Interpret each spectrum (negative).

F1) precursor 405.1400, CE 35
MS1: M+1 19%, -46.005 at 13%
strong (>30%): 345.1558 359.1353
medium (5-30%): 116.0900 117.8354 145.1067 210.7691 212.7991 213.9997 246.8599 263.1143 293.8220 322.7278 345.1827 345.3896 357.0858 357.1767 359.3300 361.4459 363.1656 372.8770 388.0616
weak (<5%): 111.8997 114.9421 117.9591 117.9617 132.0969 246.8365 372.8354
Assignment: The ion is C17H25O11-. Eluted at 32.7 min.
Peak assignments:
- 359.1353 C16H23O9- (CH2O2 lost)
- 263.1143 C11H19O7- (C6H6O4 lost)

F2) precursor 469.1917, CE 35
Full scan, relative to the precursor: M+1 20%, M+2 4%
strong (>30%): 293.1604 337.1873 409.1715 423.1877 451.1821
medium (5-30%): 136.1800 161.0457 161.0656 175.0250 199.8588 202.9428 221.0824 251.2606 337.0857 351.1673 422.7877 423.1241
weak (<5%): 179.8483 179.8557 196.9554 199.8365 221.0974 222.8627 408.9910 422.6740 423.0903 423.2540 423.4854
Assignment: The ion is C19H33O13-. Eluted at 32.6 min.
Peak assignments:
- 451.1821 C19H31O12- (H2O lost)
- 423.1877 C18H31O11- (CH2O2 lost)
- 409.1715 C17H29O11- (C2H4O2 lost)
- 351.1673 C15H27O9- (C4H6O4 lost)
- 337.1873 C15H29O8- (C4H4O5 lost)
- 293.1604 C13H25O7- (C6H8O6 lost)
- 221.0974 C16H13O-
- 221.0824 C12H13O4-
- 175.0250 C6H7O6-
- 161.0457 C6H9O5-

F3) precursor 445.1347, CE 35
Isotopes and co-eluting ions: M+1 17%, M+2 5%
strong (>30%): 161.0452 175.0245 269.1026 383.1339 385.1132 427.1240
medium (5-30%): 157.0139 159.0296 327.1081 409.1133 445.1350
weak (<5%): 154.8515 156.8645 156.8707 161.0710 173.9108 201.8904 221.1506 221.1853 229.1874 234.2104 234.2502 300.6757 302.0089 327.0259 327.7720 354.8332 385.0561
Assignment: The ion is C19H25O12-. Eluted at 33.9 min.
Peak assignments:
- 445.1350 C19H25O12- (precursor)
- 427.1240 C19H23O11- (H2O lost)
- 409.1133 C19H21O10- (2 H2O lost)
- 385.1132 C17H21O10- (C2H4O2 lost)
- 383.1339 C18H23O9- (CH2O3 lost)
- 327.1081 C15H19O8- (C4H6O4 lost)
- 269.1026 C13H17O6- (C6H8O6 lost)
- 175.0245 C6H7O6-
- 161.0452 C6H9O5-
- 159.0296 C6H7O5-
- 157.0139 C6H5O5-

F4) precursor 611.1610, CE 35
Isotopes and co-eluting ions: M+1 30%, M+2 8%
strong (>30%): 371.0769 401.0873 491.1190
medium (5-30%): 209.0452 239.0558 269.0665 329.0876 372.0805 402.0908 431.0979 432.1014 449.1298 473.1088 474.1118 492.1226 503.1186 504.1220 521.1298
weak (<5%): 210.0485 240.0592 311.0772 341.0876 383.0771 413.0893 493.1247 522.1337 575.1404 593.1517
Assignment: Ion C27H31O16-, likely [M-H]- of C27H32O16; structure open. Eluted at 33.9 min.
Peak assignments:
- 521.1298 C24H25O13- (C3H6O3 lost)
- 503.1186 C24H23O12- (C3H8O4 lost)
- 491.1190 C23H23O12- (C4H8O4 lost)
- 473.1088 C23H21O11- (C4H10O5 lost)
- 449.1298 C18H25O13- (C9H6O3 lost)
- 431.0979 C21H19O10- (C6H12O6 lost)
- 401.0873 C20H17O9-
- 371.0769 C19H15O8-
- 341.0876 C15H17O9-
- 329.0876 C14H17O9-
- 311.0772 C14H15O8-
- 269.0665 C12H13O7-
- 239.0558 C11H11O6-
- 209.0452 C10H9O5-

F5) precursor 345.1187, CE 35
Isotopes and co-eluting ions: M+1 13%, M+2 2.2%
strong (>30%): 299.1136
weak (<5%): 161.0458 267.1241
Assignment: The ion is C15H21O9-. Eluted at 33.5 min.
Peak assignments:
- 299.1136 C14H19O7- (CH2O2 lost)

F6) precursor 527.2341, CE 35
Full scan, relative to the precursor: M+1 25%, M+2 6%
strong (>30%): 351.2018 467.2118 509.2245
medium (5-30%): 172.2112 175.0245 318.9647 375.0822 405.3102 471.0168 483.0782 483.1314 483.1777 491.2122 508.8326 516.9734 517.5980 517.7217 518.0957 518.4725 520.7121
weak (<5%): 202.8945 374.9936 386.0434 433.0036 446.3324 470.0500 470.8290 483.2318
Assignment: The ion is C22H39O14-. Eluted at 33.8 min.
Peak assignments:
- 509.2245 C22H37O13- (H2O lost)
- 491.2122 C22H35O12- (2 H2O lost)
- 467.2118 C20H35O12- (C2H4O2 lost)
- 351.2018 C16H31O8- (C6H8O6 lost)
- 175.0245 C6H7O6-

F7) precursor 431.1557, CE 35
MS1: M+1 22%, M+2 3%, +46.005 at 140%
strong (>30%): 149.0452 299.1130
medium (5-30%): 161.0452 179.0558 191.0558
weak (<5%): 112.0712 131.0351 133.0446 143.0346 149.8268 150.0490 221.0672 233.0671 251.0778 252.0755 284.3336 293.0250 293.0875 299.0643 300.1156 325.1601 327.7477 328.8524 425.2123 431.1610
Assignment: The ion is C19H27O11-. Eluted at 33.3 min.
Peak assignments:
- 431.1610 C19H27O11- (precursor)
- 299.1130 C14H19O7- (C5H8O4 lost)
- 191.0558 C7H11O6-
- 179.0558 C6H11O6-
- 161.0452 C6H9O5-
- 149.0452 C5H9O5-

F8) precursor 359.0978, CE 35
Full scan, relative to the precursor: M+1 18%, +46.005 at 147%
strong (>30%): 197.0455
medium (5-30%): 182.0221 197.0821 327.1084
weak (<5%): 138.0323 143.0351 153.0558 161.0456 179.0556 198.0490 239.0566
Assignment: Ion C15H19O10-, likely [M-H]- of C15H20O10; structure open. Eluted at 32.4 min.
Chance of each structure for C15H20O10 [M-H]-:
- 0.19 Glucosyringic acid, COc1cc(C(=O)O)cc(OC)c1OC1OC(CO)C(O)C(O)C1O
- 0.81 something else
Peak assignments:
- 197.0821 C10H13O4- (C5H6O6 lost)
- 197.0455 C9H9O5- (C6H10O5 lost)

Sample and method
Listed for the study as a whole: Petroselinum crispum, blank sample
Mass spectrometer: LTQ-FT (Thermo Fisher Scientific)
Sample metadata: cultivar: Paramount; tissue: shoot; treatment: cultivation shelf grown; organism: Petroselinum crispum
Title: LC-MS analysis of parsley
